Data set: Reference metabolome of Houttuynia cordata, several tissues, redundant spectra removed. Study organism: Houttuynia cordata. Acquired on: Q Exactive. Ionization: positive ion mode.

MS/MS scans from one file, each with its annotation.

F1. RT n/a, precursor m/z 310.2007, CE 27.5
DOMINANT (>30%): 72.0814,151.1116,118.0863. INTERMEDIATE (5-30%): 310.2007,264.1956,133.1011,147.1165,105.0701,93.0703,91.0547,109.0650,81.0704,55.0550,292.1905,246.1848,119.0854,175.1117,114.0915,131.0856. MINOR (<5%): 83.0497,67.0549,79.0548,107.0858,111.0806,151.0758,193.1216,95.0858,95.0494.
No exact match. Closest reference: JA-L-Ile, CCC=CCC1C(=O)CCC1CC(=O)NC(C(=O)O)C(C)CC ([M+H]+ 324.2169), shifted by -14.0157 (-CH2). That gives C17H27NO4 ([M+H]+). Likely change: one CH2 fewer (demethylated form or lower homolog).
Peaks: 55.0550 = C4H7+ | 67.0549 = C5H7+ | 72.0814 = C4H10N+ | 79.0548 = C6H7+ | 81.0704 = C6H9+ | 83.0497 = C5H7O+ | 91.0547 = C7H7+ | 93.0703 = C7H9+ | 95.0494 = C6H7O+ | 95.0858 = C7H11+ | 105.0701 = C8H9+ | 107.0858 = C8H11+ | 109.0650 = C7H9O+ | 111.0806 = C7H11O+ | 114.0915 = C6H12NO+ | 118.0863 = C5H12NO2+ | 119.0854 = C9H11+ | 131.0856 = C10H11+ | 133.1011 = C10H13+ | 147.1165 = C11H15+ | 151.1116 = C10H15O+ | 175.1117 = C12H15O+ | 193.1216 = C12H17O2+ | 246.1848 = C16H24NO+ (CH2O2 + H2O lost) | 264.1956 = C16H26NO2+ (CH2O2 lost) | 292.1905 = C17H26NO3+ (H2O lost) | 310.2007 = precursor

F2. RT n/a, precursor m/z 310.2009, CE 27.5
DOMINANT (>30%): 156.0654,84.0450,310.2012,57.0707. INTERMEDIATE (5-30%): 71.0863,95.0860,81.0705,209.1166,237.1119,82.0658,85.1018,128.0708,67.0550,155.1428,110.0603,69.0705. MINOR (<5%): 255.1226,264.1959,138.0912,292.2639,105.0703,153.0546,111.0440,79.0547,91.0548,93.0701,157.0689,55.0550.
Composition C17H28NO4+; not identified further. Estimated probability 0.98.
Peaks: 57.0707 = C4H9+ | 67.0550 = C5H7+ | 69.0705 = C5H9+ | 71.0863 = C5H11+ | 81.0705 = C6H9+ | 82.0658 = C5H8N+ | 84.0450 = C4H6NO+ | 85.1018 = C6H13+ | 95.0860 = C7H11+ | 110.0603 = C6H8NO+ | 128.0708 = C6H10NO2+ | 155.1428 = C10H19O+ | 156.0654 = C7H10NO3+ | 209.1166 = C12H17O3+ | 237.1119 = C13H17O4+ (C4H11N lost) | 264.1959 = C16H26NO2+ (CH2O2 lost) | 310.2012 = precursor

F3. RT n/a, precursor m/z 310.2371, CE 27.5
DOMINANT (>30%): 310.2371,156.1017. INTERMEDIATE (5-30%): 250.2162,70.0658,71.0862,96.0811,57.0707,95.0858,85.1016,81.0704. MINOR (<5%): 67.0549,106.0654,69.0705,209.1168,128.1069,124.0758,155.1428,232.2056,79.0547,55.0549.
Composition C18H32NO3+; not identified further. Estimated probability 0.97.
Peaks: 57.0707 = C4H9+ | 67.0549 = C5H7+ | 69.0705 = C5H9+ | 70.0658 = C4H8N+ | 71.0862 = C5H11+ | 81.0704 = C6H9+ | 85.1016 = C6H13+ | 95.0858 = C7H11+ | 96.0811 = C6H10N+ | 106.0654 = C7H8N+ | 156.1017 = C8H14NO2+ | 250.2162 = C16H28NO+ (C2H4O2 lost) | 310.2371 = precursor

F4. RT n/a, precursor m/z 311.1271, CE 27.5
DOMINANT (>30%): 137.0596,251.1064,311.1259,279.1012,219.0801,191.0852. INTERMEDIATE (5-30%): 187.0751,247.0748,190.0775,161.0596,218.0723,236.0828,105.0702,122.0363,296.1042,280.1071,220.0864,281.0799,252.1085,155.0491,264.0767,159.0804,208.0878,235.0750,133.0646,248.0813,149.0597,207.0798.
Unknown.

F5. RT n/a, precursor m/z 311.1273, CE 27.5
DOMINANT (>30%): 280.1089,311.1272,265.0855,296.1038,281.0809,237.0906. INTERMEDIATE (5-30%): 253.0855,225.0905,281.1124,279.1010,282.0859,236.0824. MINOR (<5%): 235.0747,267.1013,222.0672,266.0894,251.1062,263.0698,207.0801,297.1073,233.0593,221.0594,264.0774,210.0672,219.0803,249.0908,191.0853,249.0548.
Composition C19H19O4+; not identified further. Estimated probability 0.99.
Peaks: 225.0905 = C15H13O2+ (C4H6O2 lost) | 235.0747 = C16H11O2+ (C3H8O2 lost) | 237.0906 = C16H13O2+ (C3H6O2 lost) | 251.1062 = C17H15O2+ (C2H4O2 lost) | 253.0855 = C16H13O3+ (C3H6O lost) | 263.0698 = C17H11O3+ (C2H8O lost) | 265.0855 = C17H13O3+ (C2H6O lost) | 267.1013 = C17H15O3+ (C2H4O lost) | 279.1010 = C18H15O3+ (CH4O lost) | 280.1089 = C18H16O3+• | 281.0809 = C17H13O4+ (C2H6 lost) | 296.1038 = C18H16O4+• | 311.1272 = precursor

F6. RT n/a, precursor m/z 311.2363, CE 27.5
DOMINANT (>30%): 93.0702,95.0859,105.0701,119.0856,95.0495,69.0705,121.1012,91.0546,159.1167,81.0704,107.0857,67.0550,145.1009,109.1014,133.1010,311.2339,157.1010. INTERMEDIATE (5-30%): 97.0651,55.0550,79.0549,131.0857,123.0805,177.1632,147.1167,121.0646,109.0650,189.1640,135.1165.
Composition C22H31O+; not identified further. Estimated probability 0.99.
Peaks: 55.0550 = C4H7+ | 67.0550 = C5H7+ | 69.0705 = C5H9+ | 79.0549 = C6H7+ | 81.0704 = C6H9+ | 91.0546 = C7H7+ | 93.0702 = C7H9+ | 95.0495 = C6H7O+ | 95.0859 = C7H11+ | 97.0651 = C6H9O+ | 105.0701 = C8H9+ | 107.0857 = C8H11+ | 109.0650 = C7H9O+ | 109.1014 = C8H13+ | 119.0856 = C9H11+ | 121.0646 = C8H9O+ | 121.1012 = C9H13+ | 123.0805 = C8H11O+ | 131.0857 = C10H11+ | 133.1010 = C10H13+ | 135.1165 = C10H15+ | 145.1009 = C11H13+ | 147.1167 = C11H15+ | 157.1010 = C12H13+ | 159.1167 = C12H15+ | 177.1632 = C13H21+ | 189.1640 = C14H21+ | 311.2339 = precursor
Candidates, with the chance of each: Desogestrel, C#CC1(O)CCC2C3CCC4=CCCCC4C3C(=C)CC21CC as [M+H]+: 7% | CC(C=CC=C(C)C1=CC2=C(C)CCCC2(C)CCC1)=CC=O as [M+H]+: 7% | CC(C=CC=C(C)C1=CC2=C(CCC1)CCCC2(C)C)=CC=O as [M+H]+: 6% | CC12Cc3cocc3CC1CCC1C2CCC2(C)C1CCC2(C)O as [M+H-H2O]+: 4% | none of these: 76%

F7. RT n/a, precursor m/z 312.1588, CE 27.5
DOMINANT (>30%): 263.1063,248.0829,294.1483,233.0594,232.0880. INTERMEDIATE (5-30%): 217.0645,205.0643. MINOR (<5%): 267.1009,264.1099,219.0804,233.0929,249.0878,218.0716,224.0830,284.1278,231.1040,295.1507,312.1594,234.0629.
C19H22NO3+; most likely C19H21NO3 as [M+H]+. No structure assigned. Estimated probability 0.89.
Peaks: 217.0645 = C16H9O+ (C3H13NO2 lost) | 219.0804 = C16H11O+ (C3H11NO2 lost) | 232.0880 = C17H12O+• | 248.0829 = C17H12O2+• | 263.1063 = C18H15O2+ (CH7NO lost) | 267.1009 = C17H15O3+ (C2H7N lost) | 294.1483 = C19H20NO2+ (H2O lost) | 312.1594 = precursor
Candidates for C19H21NO3 [M+H]+, with the chance of each: COc1cc2c3c(c1OC)-c1ccccc1CC3N(C)CC2O (in silico): 8% | COc1ccc2c(c1OC)-c1cccc3c1C(C2)N(C)CC3O (in silico): 4% | none of these: 88%

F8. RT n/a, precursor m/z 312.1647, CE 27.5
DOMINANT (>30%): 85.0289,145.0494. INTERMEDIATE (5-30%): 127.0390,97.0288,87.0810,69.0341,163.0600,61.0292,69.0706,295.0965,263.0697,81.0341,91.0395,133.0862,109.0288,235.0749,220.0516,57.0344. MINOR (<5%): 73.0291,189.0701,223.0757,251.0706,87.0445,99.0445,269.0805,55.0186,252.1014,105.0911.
C12H26NO8+; most likely C12H22O8 as [M+NH4]+. No structure assigned. Estimated probability 0.96.
Peaks: 57.0344 = C3H5O+ | 61.0292 = C2H5O2+ | 69.0341 = C4H5O+ | 69.0706 = C5H9+ | 73.0291 = C3H5O2+ | 81.0341 = C5H5O+ | 85.0289 = C4H5O2+ | 87.0810 = C5H11O+ | 91.0395 = C3H7O3+ | 97.0288 = C5H5O2+ | 109.0288 = C6H5O2+ | 127.0390 = C6H7O3+ | 133.0862 = C6H13O3+ | 145.0494 = C6H9O4+ | 163.0600 = C6H11O5+

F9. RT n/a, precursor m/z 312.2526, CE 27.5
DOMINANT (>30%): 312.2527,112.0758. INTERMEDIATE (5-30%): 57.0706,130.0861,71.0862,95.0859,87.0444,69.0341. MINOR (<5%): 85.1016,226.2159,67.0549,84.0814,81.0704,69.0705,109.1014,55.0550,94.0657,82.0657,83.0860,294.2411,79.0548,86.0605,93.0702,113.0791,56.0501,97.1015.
Composition C18H34NO3+; not identified further. Estimated probability 0.99.
Peaks: 55.0550 = C4H7+ | 57.0706 = C4H9+ | 67.0549 = C5H7+ | 69.0341 = C4H5O+ | 69.0705 = C5H9+ | 71.0862 = C5H11+ | 81.0704 = C6H9+ | 82.0657 = C5H8N+ | 83.0860 = C6H11+ | 84.0814 = C5H10N+ | 85.1016 = C6H13+ | 87.0444 = C4H7O2+ | 94.0657 = C6H8N+ | 95.0859 = C7H11+ | 109.1014 = C8H13+ | 112.0758 = C6H10NO+ | 130.0861 = C6H12NO2+ | 226.2159 = C14H28NO+ (C4H6O2 lost) | 312.2527 = precursor

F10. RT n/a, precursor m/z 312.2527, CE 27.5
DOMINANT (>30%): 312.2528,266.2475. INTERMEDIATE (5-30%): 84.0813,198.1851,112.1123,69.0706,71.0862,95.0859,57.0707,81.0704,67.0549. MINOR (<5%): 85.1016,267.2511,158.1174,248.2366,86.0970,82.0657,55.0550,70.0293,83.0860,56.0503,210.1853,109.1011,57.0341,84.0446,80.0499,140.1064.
C18H34NO3+; most likely C18H33NO3 as [M+H]+. No structure assigned. Likely class: Carboxylic acids and derivatives. Estimated probability 0.85.
Peaks: 55.0550 = C4H7+ | 57.0707 = C4H9+ | 67.0549 = C5H7+ | 69.0706 = C5H9+ | 70.0293 = C3H4NO+ | 71.0862 = C5H11+ | 81.0704 = C6H9+ | 82.0657 = C5H8N+ | 84.0813 = C5H10N+ | 85.1016 = C6H13+ | 86.0970 = C5H12N+ | 95.0859 = C7H11+ | 112.1123 = C7H14N+ | 158.1174 = C8H16NO2+ | 198.1851 = C12H24NO+ | 248.2366 = C17H30N+ (CH2O2 + H2O lost) | 266.2475 = C17H32NO+ (CH2O2 lost) | 312.2528 = precursor

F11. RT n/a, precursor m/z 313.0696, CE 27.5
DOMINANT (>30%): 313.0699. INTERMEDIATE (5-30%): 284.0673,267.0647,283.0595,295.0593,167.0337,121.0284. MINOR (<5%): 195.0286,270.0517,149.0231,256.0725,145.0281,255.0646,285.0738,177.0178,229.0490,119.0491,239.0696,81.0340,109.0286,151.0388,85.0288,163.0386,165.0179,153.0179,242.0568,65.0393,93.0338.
C17H13O6+; most likely C17H12O6 as [M+H]+. No structure assigned. Likely class: Flavonoids. Estimated probability 0.97.
Peaks: 81.0340 = C5H5O+ | 85.0288 = C4H5O2+ | 109.0286 = C6H5O2+ | 119.0491 = C8H7O+ | 121.0284 = C7H5O2+ | 145.0281 = C9H5O2+ | 149.0231 = C8H5O3+ | 151.0388 = C8H7O3+ | 153.0179 = C7H5O4+ | 163.0386 = C9H7O3+ | 165.0179 = C8H5O4+ | 167.0337 = C8H7O4+ | 177.0178 = C9H5O4+ | 195.0286 = C9H7O5+ | 229.0490 = C13H9O4+ (C4H4O2 lost) | 239.0696 = C15H11O3+ (C2H2O3 lost) | 255.0646 = C15H11O4+ (C2H2O2 lost) | 256.0725 = C15H12O4+• | 267.0647 = C16H11O4+ (CH2O2 lost) | 270.0517 = C15H10O5+• | 283.0595 = C16H11O5+ (CH2O lost) | 284.0673 = C16H12O5+• | 295.0593 = C17H11O5+ (H2O lost) | 313.0699 = precursor

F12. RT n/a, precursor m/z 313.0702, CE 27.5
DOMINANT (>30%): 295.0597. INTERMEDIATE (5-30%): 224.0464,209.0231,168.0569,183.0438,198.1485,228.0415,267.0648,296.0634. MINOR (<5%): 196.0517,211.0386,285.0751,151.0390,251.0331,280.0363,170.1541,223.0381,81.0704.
C17H13O6+; most likely C17H12O6 as [M+H]+. No structure assigned. Estimated probability 0.96.
Peaks: 151.0390 = C8H7O3+ | 183.0438 = C12H7O2+ | 211.0386 = C13H7O3+ | 224.0464 = C14H8O3+• | 267.0648 = C16H11O4+ (CH2O2 lost) | 285.0751 = C16H13O5+ (CO lost) | 295.0597 = C17H11O5+ (H2O lost)

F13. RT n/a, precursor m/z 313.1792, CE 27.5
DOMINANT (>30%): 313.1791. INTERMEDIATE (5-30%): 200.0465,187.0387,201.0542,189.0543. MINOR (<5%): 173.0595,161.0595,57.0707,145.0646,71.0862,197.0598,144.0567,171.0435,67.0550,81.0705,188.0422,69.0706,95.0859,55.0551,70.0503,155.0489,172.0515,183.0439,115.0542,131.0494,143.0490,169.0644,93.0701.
Composition C20H25O3+; not identified further. Estimated probability 0.99.
Peaks: 57.0707 = C4H9+ | 67.0550 = C5H7+ | 71.0862 = C5H11+ | 145.0646 = C10H9O+ | 161.0595 = C10H9O2+ | 171.0435 = C11H7O2+ | 173.0595 = C11H9O2+ | 187.0387 = C11H7O3+ | 189.0543 = C11H9O3+ | 197.0598 = C13H9O2+ | 200.0465 = C12H8O3+• | 201.0542 = C12H9O3+ | 313.1791 = precursor

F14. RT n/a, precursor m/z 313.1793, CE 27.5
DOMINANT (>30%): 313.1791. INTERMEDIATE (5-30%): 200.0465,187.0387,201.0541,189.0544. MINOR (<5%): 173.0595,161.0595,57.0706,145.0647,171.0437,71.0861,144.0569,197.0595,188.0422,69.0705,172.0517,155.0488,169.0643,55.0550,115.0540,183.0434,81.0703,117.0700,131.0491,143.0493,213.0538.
Composition C20H25O3+; not identified further. Estimated probability 0.99.
Peaks: 57.0706 = C4H9+ | 71.0861 = C5H11+ | 145.0647 = C10H9O+ | 161.0595 = C10H9O2+ | 171.0437 = C11H7O2+ | 173.0595 = C11H9O2+ | 187.0387 = C11H7O3+ | 189.0544 = C11H9O3+ | 197.0595 = C13H9O2+ | 200.0465 = C12H8O3+• | 201.0541 = C12H9O3+ | 313.1791 = precursor

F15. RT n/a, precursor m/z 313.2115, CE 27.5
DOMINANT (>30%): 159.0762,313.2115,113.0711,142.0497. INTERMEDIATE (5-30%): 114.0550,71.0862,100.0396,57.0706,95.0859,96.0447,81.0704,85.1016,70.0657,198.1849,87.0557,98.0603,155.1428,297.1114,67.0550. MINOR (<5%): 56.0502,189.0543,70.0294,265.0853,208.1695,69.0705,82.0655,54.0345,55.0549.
Composition C16H29N2O4+; not identified further. Likely class: Carboxylic acids and derivatives. Estimated probability 0.99.
Peaks: 56.0502 = C3H6N+ | 57.0706 = C4H9+ | 67.0550 = C5H7+ | 70.0657 = C4H8N+ | 71.0862 = C5H11+ | 81.0704 = C6H9+ | 85.1016 = C6H13+ | 87.0557 = C3H7N2O+ | 95.0859 = C7H11+ | 96.0447 = C5H6NO+ | 98.0603 = C5H8NO+ | 100.0396 = C4H6NO2+ | 113.0711 = C5H9N2O+ | 114.0550 = C5H8NO2+ | 142.0497 = C6H8NO3+ | 155.1428 = C10H19O+ | 159.0762 = C6H11N2O3+ | 198.1849 = C12H24NO+ | 313.2115 = precursor

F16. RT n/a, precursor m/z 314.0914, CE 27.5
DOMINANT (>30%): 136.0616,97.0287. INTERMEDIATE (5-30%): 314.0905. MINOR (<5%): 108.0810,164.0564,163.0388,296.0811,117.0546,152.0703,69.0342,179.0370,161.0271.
Putatively 5'-Deoxy-5'-(methylsulfinyl)adenosine (C11H15N5O4S, [M+H]+): CS(=O)CC1OC(n2cnc3c(N)ncnc32)C(O)C1O. (5'-deoxyribonucleosides).
Peaks: 69.0342 = C4H5O+ | 97.0287 = C5H5O2+ | 136.0616 = C5H6N5+ protonated adenine | 152.0703 = C8H10NO2+ | 164.0564 = C6H6N5O+ | 314.0905 = precursor

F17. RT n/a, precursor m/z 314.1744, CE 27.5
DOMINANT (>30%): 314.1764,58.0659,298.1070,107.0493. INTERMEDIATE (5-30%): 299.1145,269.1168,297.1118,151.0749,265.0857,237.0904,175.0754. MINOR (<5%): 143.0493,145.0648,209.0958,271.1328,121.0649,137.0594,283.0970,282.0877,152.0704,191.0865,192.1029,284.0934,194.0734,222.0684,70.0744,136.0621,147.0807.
C19H24NO3+; most likely C19H24NO3 as [M]+. No structure assigned. Likely class: Isoquinolines and derivatives. Estimated probability 0.96.
Peaks: 58.0659 = C3H8N+ | 107.0493 = C7H7O+ | 121.0649 = C8H9O+ | 137.0594 = C8H9O2+ | 143.0493 = C10H7O+ | 145.0648 = C10H9O+ | 151.0749 = C9H11O2+ | 175.0754 = C11H11O2+ | 209.0958 = C15H13O+ | 237.0904 = C16H13O2+ (C3H11NO lost) | 269.1168 = C17H17O3+ (C2H7N lost) | 271.1328 = C17H19O3+ (C2H5N lost) | 314.1764 = precursor
Candidates for C19H24NO3 [M]+, with the chance of each: Oblongine, COc1ccc2c(c1O)C(Cc1ccc(O)cc1)[N+](C)(C)CC2: 8% | Lotusine, COc1cc2c(cc1O)CC[N+](C)(C)C2Cc1ccc(O)cc1: 8% | none of these: 84%

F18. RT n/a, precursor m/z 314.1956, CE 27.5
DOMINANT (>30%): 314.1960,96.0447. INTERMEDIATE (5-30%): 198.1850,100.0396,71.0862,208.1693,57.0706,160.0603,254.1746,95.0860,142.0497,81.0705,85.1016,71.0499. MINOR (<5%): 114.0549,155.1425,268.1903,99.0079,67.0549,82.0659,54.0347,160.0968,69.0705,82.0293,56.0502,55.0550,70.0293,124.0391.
C16H28NO5+; most likely C16H27NO5 as [M+H]+. No structure assigned. Likely class: Carboxylic acids and derivatives. Estimated probability 0.84.
Peaks: 54.0347 = C3H4N+ | 57.0706 = C4H9+ | 67.0549 = C5H7+ | 71.0499 = C4H7O+ | 71.0862 = C5H11+ | 81.0705 = C6H9+ | 82.0659 = C5H8N+ | 85.1016 = C6H13+ | 95.0860 = C7H11+ | 96.0447 = C5H6NO+ | 99.0079 = C4H3O3+ | 100.0396 = C4H6NO2+ | 114.0549 = C5H8NO2+ | 142.0497 = C6H8NO3+ | 155.1425 = C10H19O+ | 160.0603 = C6H10NO4+ | 160.0968 = C7H14NO3+ | 198.1850 = C12H24NO+ | 208.1693 = C13H22NO+ | 254.1746 = C14H24NO3+ (C2H4O2 lost) | 268.1903 = C15H26NO3+ (CH2O2 lost) | 314.1960 = precursor
Candidates for C16H27NO5 [M+H]+, with the chance of each: CCCCCCCCCC(=O)C=CNC(CC(=O)O)C(=O)O (in silico): 19% | none of these: 81%

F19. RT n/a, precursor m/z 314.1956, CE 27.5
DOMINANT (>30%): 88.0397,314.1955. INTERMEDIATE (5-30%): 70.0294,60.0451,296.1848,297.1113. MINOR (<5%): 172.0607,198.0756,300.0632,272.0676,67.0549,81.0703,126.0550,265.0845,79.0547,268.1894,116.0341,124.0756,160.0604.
Composition C16H28NO5+; not identified further. Estimated probability 0.94.
Peaks: 60.0451 = C2H6NO+ | 70.0294 = C3H4NO+ | 88.0397 = C3H6NO2+ | 172.0607 = C7H10NO4+ | 198.0756 = C9H12NO4+ | 296.1848 = C16H26NO4+ (H2O lost) | 314.1955 = precursor

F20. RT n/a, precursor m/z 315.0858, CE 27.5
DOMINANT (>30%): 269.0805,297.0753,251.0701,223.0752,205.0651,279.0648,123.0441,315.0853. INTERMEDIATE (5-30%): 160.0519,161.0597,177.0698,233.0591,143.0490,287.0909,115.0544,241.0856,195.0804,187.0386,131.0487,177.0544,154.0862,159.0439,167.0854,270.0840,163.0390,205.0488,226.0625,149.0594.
Composition C17H15O6+; not identified further. Estimated probability 1.00.
Peaks: 115.0544 = C9H7+ | 123.0441 = C7H7O2+ | 131.0487 = C9H7O+ | 143.0490 = C10H7O+ | 149.0594 = C9H9O2+ | 159.0439 = C10H7O2+ | 160.0519 = C10H8O2+• | 161.0597 = C10H9O2+ | 163.0390 = C9H7O3+ | 167.0854 = C13H11+ | 177.0544 = C10H9O3+ | 177.0698 = C14H9+ | 187.0386 = C11H7O3+ | 195.0804 = C14H11O+ | 205.0488 = C11H9O4+ | 205.0651 = C15H9O+ | 223.0752 = C15H11O2+ (C2H4O4 lost) | 233.0591 = C16H9O2+ (CH6O4 lost) | 241.0856 = C15H13O3+ (C2H2O3 lost) | 251.0701 = C16H11O3+ (CH2O2 + H2O lost) | 269.0805 = C16H13O4+ (CH2O2 lost) | 279.0648 = C17H11O4+ (2 H2O lost) | 287.0909 = C16H15O5+ (CO lost) | 297.0753 = C17H13O5+ (H2O lost) | 315.0853 = precursor

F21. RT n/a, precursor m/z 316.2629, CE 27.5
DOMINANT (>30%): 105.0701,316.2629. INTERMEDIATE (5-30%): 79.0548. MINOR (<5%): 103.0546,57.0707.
Composition C21H34NO+; not identified further. Likely class: Fatty Acyls. Estimated probability 1.00.
Peaks: 79.0548 = C6H7+ | 103.0546 = C8H7+ | 105.0701 = C8H9+ | 316.2629 = precursor

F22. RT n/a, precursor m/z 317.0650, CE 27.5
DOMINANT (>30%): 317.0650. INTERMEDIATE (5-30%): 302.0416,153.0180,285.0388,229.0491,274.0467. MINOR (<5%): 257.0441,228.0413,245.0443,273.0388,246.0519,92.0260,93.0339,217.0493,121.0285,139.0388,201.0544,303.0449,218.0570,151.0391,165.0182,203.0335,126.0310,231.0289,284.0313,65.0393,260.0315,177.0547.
Composition C16H13O7+; not identified further. Likely class: Flavonoids. Estimated probability 1.00.
Peaks: 92.0260 = C6H4O+• | 93.0339 = C6H5O+ | 121.0285 = C7H5O2+ | 139.0388 = C7H7O3+ | 151.0391 = C8H7O3+ | 153.0180 = C7H5O4+ | 165.0182 = C8H5O4+ | 201.0544 = C12H9O3+ | 203.0335 = C11H7O4+ | 217.0493 = C12H9O4+ | 228.0413 = C13H8O4+• | 229.0491 = C13H9O4+ (C3H4O3 lost) | 231.0289 = C12H7O5+ (C4H6O2 lost) | 245.0443 = C13H9O5+ (C3H4O2 lost) | 246.0519 = C13H10O5+• | 257.0441 = C14H9O5+ (C2H4O2 lost) | 273.0388 = C14H9O6+ (C2H4O lost) | 274.0467 = C14H10O6+• | 285.0388 = C15H9O6+ (CH4O lost) | 302.0416 = C15H10O7+• | 317.0650 = precursor
